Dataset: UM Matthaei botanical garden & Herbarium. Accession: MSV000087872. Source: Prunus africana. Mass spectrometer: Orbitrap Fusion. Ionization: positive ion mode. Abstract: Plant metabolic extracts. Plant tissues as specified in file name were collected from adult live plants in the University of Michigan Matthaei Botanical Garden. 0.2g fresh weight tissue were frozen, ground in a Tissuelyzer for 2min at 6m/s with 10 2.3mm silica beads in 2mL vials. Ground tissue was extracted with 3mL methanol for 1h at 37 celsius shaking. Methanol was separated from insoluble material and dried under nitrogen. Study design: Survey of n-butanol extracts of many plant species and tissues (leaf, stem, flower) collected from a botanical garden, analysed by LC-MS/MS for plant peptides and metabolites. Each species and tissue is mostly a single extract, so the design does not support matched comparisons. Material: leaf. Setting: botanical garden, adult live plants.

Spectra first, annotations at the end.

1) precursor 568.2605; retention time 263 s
(85.029,109) <C4H5O2+>; (90.975,19); (97.029,33); (99.044,76) <C5H7O2+>; (105.071,39); (107.086,71) <C8H11+>; (121.065,25); (121.101,46) <C9H13+>; (121.156,20); (127.039,38); (145.050,69) <C6H9O4+>; (145.102,29); (149.096,31); (163.112,350) <C11H15O+>; (180.087,27); (181.122,239) <C11H17O2+>; (191.107,997) <C12H15O2+>; (209.117,423) <C12H17O3+>; (227.128,1000) <C12H19O4+>; (306.939,21); (337.884,28); (353.335,24).
2) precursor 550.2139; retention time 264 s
(69.034,79) <C4H5O+>; (85.029,621) <C4H5O2+>; (87.008,156) <C3H3O3+>; (97.029,220) <C5H5O2+>; (99.044,87) <C5H7O2+>; (105.019,1000) <C3H5O4+>; (105.070,70) <C8H9+>; (109.029,247) <C6H5O2+>; (127.039,994) <C6H7O3+>; (145.050,548) <C6H9O4+>; (147.029,46) <C5H7O5+>; (159.029,109) <C6H7O5+>; (180.087,39); (189.040,61) <C7H9O6+>; (213.040,66) <C9H9O6+>; (213.091,89) <C14H13O2+>; (231.050,488) <C9H11O7+>; (231.102,40); (239.096,79); (249.060,195); (335.114,40); (388.161,55) <C17H26NO9+>.
3) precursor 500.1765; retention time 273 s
(57.001,23); (69.034,68) <C4H5O+>; (85.029,195) <C4H5O2+>; (97.029,144) <C5H5O2+>; (99.044,84) <C5H7O2+>; (109.029,1000) <C6H5O2+>; (127.039,756) <C6H7O3+>; (134.060,38); (139.039,110) <C7H7O3+>; (145.050,141) <C6H9O4+>; (158.060,161) <C10H8NO+>; (169.049,179) <C8H9O4+>; (176.070,34); (187.060,265) <C8H11O5+>; (205.071,875) <C8H13O6+>; (237.793,33); (245.143,30); (278.103,51) <C14H16NO5+>; (296.113,233) <C14H18NO6+>.
4) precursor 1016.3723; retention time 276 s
(85.029,40) <C4H5O2+>; (97.029,24); (109.029,227) <C6H5O2+>; (127.039,174) <C6H7O3+>; (139.039,20); (145.050,43) <C6H9O4+>; (169.049,87) <C8H9O4+>; (187.060,150) <C8H11O5+>; (205.071,1000) <C8H13O6+>; (517.204,13).
5) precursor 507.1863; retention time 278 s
(85.029,18) <C4H5O2+>; (109.029,13) <C6H5O2+>; (123.045,36) <C7H7O2+>; (127.039,16) <C6H7O3+>; (131.050,11); (137.060,16) <C8H9O2+>; (147.044,16) <C9H7O2+>; (151.039,139) <C8H7O3+>; (165.055,45) <C9H9O3+>; (187.060,13); (193.086,1000) <C11H13O3+>; (223.096,14) <C12H15O4+>; (303.050,112); (303.086,68); (327.123,25) <C19H19O5+>; (345.132,87).
6) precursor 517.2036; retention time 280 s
(61.029,13); (69.034,38); (85.029,94) <C4H5O2+>; (91.040,15); (97.029,64) <C5H5O2+>; (99.044,35); (109.029,605) <C6H5O2+>; (127.039,434) <C6H7O3+>; (139.039,60) <C7H7O3+>; (145.050,95) <C6H9O4+>; (163.039,14); (169.049,177) <C8H9O4+>; (187.060,254) <C8H11O5+>; (205.071,1000) <C8H13O6+>.
7) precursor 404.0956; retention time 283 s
(66.930,43); (70.974,63) <NaO3+>; (72.933,47); (123.044,62) <C7H7O2+>; (147.055,49); (177.018,65) <C9H5O4+>; (178.022,64); (227.053,78) <C8H12NaO6+>; (271.043,166) <C9H12NaO8+>; (318.095,176) <C14H17NNaO6+ (C3H2O3 lost)>; (360.106,406) <C16H19NNaO7+ (CO2 lost)>; (404.094,1000) <C17H19NNaO9+ precursor>.
8) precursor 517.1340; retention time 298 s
(85.029,17); (109.029,105) <C6H5O2+>; (127.039,77) <C6H7O3+>; (135.044,19); (145.028,29); (145.049,17); (163.039,1000) <C9H7O3+>; (169.049,35); (187.060,53) <C8H11O5+>; (205.071,211) <C8H13O6+>; (319.082,24); (337.092,11); (499.125,10).

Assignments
1 (568.2605): Ion C24H42NO14+, likely [M+NH4]+ of C24H38O14; structure open.
2 (550.2139): Ion C23H36NO14+, likely [M+NH4]+ of C23H32O14; structure open.
3 (500.1765): Ion C22H30NO12+, likely [M+H]+ of C22H29NO12; structure open. Likely class: Organooxygen compounds.
4 (1016.3723): Ion C44H62N3O24+, likely [2M+NH4]+ of C22H29NO12; structure open. Likely class: Organooxygen compounds. This ion alone may not settle the call.
5 (507.1863): Level 3: related to the [M+H]+ ion of Catechin 3-O-glucose, OCC1OC(OC2Cc3c(O)cc(O)cc3OC2c2ccc(O)c(O)c2)C(O)C(O)C1O, with +C4H6 (+54.0470 Da). So [M+H]+ of C25H30O11. Treat the relationship as a lead only.
6 (517.2036): Ion C22H33N2O12+, likely [M+NH4]+ of C22H29NO12; structure open. Likely class: Organooxygen compounds.
Ranked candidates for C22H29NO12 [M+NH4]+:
  0.12 CC(=O)OC1C(OCC2OC(OC(C#N)c3ccccc3)C(O)C(O)C2O)OC(CO)C(O)C1O (in silico)
  0.04 CC(=O)OC1C(OC2C(OC(C#N)c3ccccc3)OC(CO)C(O)C2O)OC(CO)C(O)C1O (in silico)
  0.84 not listed
7 (404.0956): Ion C17H19NNaO9+, likely [M+Na]+ of C17H19NO9; structure open. Likely class: Organooxygen compounds.
8 (517.1340): The ion is C25H25O12+.
